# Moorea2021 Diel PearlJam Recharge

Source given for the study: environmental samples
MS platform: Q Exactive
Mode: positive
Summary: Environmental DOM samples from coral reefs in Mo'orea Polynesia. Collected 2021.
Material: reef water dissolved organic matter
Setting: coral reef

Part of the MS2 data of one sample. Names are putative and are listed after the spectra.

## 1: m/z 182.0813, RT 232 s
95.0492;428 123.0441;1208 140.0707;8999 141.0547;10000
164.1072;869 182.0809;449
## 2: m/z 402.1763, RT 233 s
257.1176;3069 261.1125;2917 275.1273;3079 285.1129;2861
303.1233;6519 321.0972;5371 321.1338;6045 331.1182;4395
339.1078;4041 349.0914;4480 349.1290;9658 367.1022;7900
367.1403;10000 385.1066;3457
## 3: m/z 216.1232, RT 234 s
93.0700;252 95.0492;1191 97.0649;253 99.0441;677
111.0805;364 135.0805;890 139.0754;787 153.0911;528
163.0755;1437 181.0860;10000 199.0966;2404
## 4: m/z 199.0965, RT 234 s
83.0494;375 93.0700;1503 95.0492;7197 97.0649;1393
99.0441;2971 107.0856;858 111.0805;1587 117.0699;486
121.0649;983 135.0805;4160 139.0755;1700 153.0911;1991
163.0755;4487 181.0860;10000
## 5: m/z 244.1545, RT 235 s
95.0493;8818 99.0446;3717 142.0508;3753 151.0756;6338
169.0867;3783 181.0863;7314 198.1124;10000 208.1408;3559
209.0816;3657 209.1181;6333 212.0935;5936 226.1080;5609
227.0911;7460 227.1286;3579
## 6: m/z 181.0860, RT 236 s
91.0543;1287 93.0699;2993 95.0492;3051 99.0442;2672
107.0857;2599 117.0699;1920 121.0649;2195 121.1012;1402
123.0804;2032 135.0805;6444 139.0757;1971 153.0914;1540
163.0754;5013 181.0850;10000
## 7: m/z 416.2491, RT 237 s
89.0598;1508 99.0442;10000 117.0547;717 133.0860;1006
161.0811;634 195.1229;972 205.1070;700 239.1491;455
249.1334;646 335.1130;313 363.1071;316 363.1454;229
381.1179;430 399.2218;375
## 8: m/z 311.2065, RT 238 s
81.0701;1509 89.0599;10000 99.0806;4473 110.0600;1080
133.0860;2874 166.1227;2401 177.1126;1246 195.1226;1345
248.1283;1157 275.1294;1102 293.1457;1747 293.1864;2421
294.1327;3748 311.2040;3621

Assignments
1 (182.0813): Ion formula C9H12NO3+; adduct and structure open. (p = 1.00).
Fragment ions: 95.0492 C6H7O+ (loss of C3H5NO2) | 123.0441 C7H7O2+ (loss of C2H5NO) | 140.0707 C7H10NO2+ (loss of C2H2O) | 141.0547 C7H9O3+ (loss of C2H3N) | 182.0809 precursor
2 (402.1763): C18H28NO9+; most likely C18H24O9 as [M+NH4]+. No structure assigned. (p = 0.98).
Fragment ions: 257.1176 C16H17O3+ (loss of C2H11NO6) | 261.1125 C15H17O4+ (loss of C3H11NO5) | 275.1273 C16H19O4+ (loss of C2H9NO5) | 285.1129 C17H17O4+ (loss of CH11NO5) | 303.1233 C17H19O5+ (loss of CH9NO4) | 321.0972 C16H17O7+ (loss of C2H11NO2) | 321.1338 C17H21O6+ (loss of CH7NO3) | 331.1182 C18H19O6+ (loss of H9NO3) | 339.1078 C16H19O8+ (loss of C2H9NO) | 349.1290 C18H21O7+ (loss of 2 H2O + NH3) | 367.1403 C18H23O8+ (loss of H2O + NH3)
3 (216.1232): Ion formula C10H18NO4+; adduct and structure open.
Fragment ions: 95.0492 C6H7O+ (loss of C4H11NO3) | 99.0441 C5H7O2+ (loss of C5H11NO2) | 135.0805 C9H11O+ (loss of CH7NO3) | 139.0754 C8H11O2+ (loss of C2H7NO2) | 153.0911 C9H13O2+ (loss of CH5NO2) | 163.0755 C10H11O2+ (loss of 2 H2O + NH3) | 181.0860 C10H13O3+ (loss of H2O + NH3) | 199.0966 C10H15O4+ (loss of NH3)
4 (199.0965): Ion formula C10H15O4+; adduct and structure open. (p = 1.00).
Fragment ions: 93.0700 C7H9+ (loss of C3H6O4) | 95.0492 C6H7O+ (loss of C4H8O3) | 97.0649 C6H9O+ (loss of C4H6O3) | 99.0441 C5H7O2+ (loss of C5H8O2) | 107.0856 C8H11+ (loss of C2H4O4) | 111.0805 C7H11O+ (loss of C3H4O3) | 117.0699 C9H9+ (loss of CH6O4) | 121.0649 C8H9O+ (loss of C2H6O3) | 135.0805 C9H11O+ (loss of CH2O2 + H2O) | 139.0755 C8H11O2+ (loss of C2H4O2) | 153.0911 C9H13O2+ (loss of CH2O2) | 163.0755 C10H11O2+ (loss of 2 H2O) | 181.0860 C10H13O3+ (loss of H2O)
5 (244.1545): Ion formula C12H22NO4+; adduct and structure open.
Fragment ions: 95.0493 C6H7O+ (loss of C6H15NO3) | 99.0446 C5H7O2+ (loss of C7H15NO2) | 151.0756 C9H11O2+ (loss of C3H11NO2) | 169.0867 C9H13O3+ (loss of C3H9NO) | 181.0863 C10H13O3+ (loss of C2H9NO) | 198.1124 C10H16NO3+ (loss of C2H6O) | 209.1181 C12H17O3+ (loss of H2O + NH3) | 227.1286 C12H19O4+ (loss of NH3)
6 (181.0860): Ion formula C10H13O3+; adduct and structure open. May be an in-source fragment. (p = 1.00) Co-elutes with 3, which gives this ion as a fragment: possibly formed in the source.
Fragment ions: 91.0543 C7H7+ (loss of C3H6O3) | 93.0699 C7H9+ (loss of C3H4O3) | 95.0492 C6H7O+ (loss of C4H6O2) | 99.0442 C5H7O2+ (loss of C5H6O) | 107.0857 C8H11+ (loss of C2H2O3) | 117.0699 C9H9+ (loss of CH2O2 + H2O) | 121.0649 C8H9O+ (loss of C2H4O2) | 123.0804 C8H11O+ (loss of C2H2O2) | 135.0805 C9H11O+ (loss of CH2O2) | 139.0757 C8H11O2+ (loss of C2H2O) | 153.0914 C9H13O2+ (loss of CO) | 163.0754 C10H11O2+ (loss of H2O) | 181.0850 precursor
7 (416.2491): C17H38NO10+; most likely C17H34O10 as [M+NH4]+. No structure assigned.
Fragment ions: 89.0598 C4H9O2+ | 99.0442 C5H7O2+ | 117.0547 C5H9O3+ | 133.0860 C6H13O3+ | 161.0811 C7H13O4+ | 195.1229 C8H19O5+ | 205.1070 C9H17O5+ | 239.1491 C10H23O6+ (loss of C7H15NO4)
8 (311.2065): C14H31O7+; most likely C14H30O7 as [M+H]+. No structure assigned.
Chance of each structure for C14H30O7 [M+H]+: CCC(CO)(CO)COCCOCCOCCOCCO (0.23) | other (0.77)
Fragment ions: 81.0701 C6H9+ | 89.0599 C4H9O2+ | 99.0806 C6H11O+ | 133.0860 C6H13O3+ (loss of C8H18O4) | 177.1126 C8H17O4+ (loss of C6H14O3) | 195.1226 C8H19O5+ (loss of C6H12O2) | 311.2040 precursor
